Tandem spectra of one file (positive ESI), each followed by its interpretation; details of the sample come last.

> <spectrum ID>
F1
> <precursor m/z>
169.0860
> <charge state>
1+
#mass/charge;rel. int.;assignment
109.065;100;C7H9O+ (loss of C2H4O2)
169.086;57;C9H13O3+ precursor
123.080;33;C8H11O+ (loss of CH2O2)
81.070;26;C6H9+ (loss of C3H4O3)
151.075;11;C9H11O2+ (loss of H2O)
111.044;11;C6H7O2+ (loss of C3H6O)
137.060;10;C8H9O2+ (loss of CH4O)
141.091;9;C8H13O2+ (loss of CO)
127.075;8;C7H11O2+ (loss of C2H2O)
109.101;8;
-> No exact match. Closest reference: Vanylglycol, COc1cc(C(O)CO)ccc1O ([M+H-H2O]+ 167.0703), shifted by +2.0157 (+H2). That gives C9H13O3+. Treat the relationship as a lead only. It comes off at 16.8 min.

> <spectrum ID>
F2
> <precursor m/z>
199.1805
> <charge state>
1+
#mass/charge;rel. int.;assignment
74.096;100;C4H12N+
199.181;99;C11H23N2O+ precursor
100.076;31;C5H10NO+ (loss of C6H13N)
139.075;11;
167.070;8;
125.002;8;
83.086;7;C6H11+
95.086;6;C7H11+
123.080;6;
69.070;6;C5H9+
-> Ion C11H23N2O+, likely [M+H]+ of C11H22N2O; structure open. (p = 0.93). It comes off at 16.9 min.
Ranked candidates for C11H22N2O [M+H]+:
- 3-cyclohexyl-1,1-diethylurea, CCN(CC)C(=O)NC1CCCCC1 24%
- 3-(cyclopentylmethyl)-1,1-diethylurea, CCN(CC)C(=O)NCC1CCCC1 6%
- none of these 70%

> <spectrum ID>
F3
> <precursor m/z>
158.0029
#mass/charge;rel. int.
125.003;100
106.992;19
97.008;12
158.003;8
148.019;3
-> Unassigned. It comes off at 16.9 min.

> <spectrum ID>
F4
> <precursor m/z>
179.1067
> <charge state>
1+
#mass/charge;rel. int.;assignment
179.107;100;C11H15O2+ precursor
133.101;24;C10H13+ (loss of CH2O2)
137.096;22;C9H13O+ (loss of C2H2O)
155.975;22;
161.096;19;C11H13O+ (loss of H2O)
137.082;19;
119.086;12;C9H11+ (loss of C2H4O2)
151.112;11;C10H15O+ (loss of CO)
107.086;8;C8H11+ (loss of C3H4O2)
105.070;7;C8H9+ (loss of C3H6O2)
-> Composition C11H15O2+; not identified further. (p = 0.99). It comes off at 16.9 min.

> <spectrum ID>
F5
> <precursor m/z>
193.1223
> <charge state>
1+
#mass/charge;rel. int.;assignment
193.122;100;C12H17O2+ precursor
175.112;20;C12H15O+ (loss of H2O)
133.102;17;C10H13+ (loss of C2H4O2)
147.117;16;C11H15+ (loss of CH2O2)
160.917;11;
-> Ion C12H17O2+, likely [M+H]+ of C12H16O2; structure open. (p = 0.91). It comes off at 16.9 min.
Ranked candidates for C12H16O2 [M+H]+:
- 5,8a-dimethyl-3,4,7,8-tetrahydro-2H-naphthalene-1,6-dione, CC1=C2CCCC(=O)C2(C)CCC1=O 13%
- O=C1CC2CCCC(=O)C23CCCC13 5%
- 2,6-dimethyl-4-oxatricyclo[5.2.2.02,6]undec-8-en-3-one, CC12COC(=O)C1(C)C1C=CC2CC1 4%
- none of these 78%

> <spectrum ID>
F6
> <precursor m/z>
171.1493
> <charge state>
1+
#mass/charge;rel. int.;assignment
171.149;100;C9H19N2O+ precursor
89.071;38;C3H9N2O+ (loss of C6H10)
72.044;17;C3H6NO+ (loss of C6H13N)
83.086;15;C6H11+ (loss of C3H8N2O)
46.065;14;C2H8N+
111.080;8;C7H11O+ (loss of C2H8N2)
153.091;7;
111.044;6;
147.945;5;
88.953;5;
-> Ion C9H19N2O+, likely [M+H]+ of C9H18N2O; structure open. (p = 0.98). It comes off at 16.9 min.
Ranked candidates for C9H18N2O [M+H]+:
- 3-Cyclohexyl-1,1-dimethylurea, CN(C)C(=O)NC1CCCCC1 45%
- none of these 55%

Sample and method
Listed for the study as a whole: Synechococcus, environmental samples
MS platform: Orbitrap Exploris 480
Material: DOM extract with medium algal extract (15 ug)
Method: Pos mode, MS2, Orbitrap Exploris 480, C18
Dataset: DOM Interlab Ring Trial LCMS - Lab 26
Tags: LCMS, DOM, Algal, Interlab
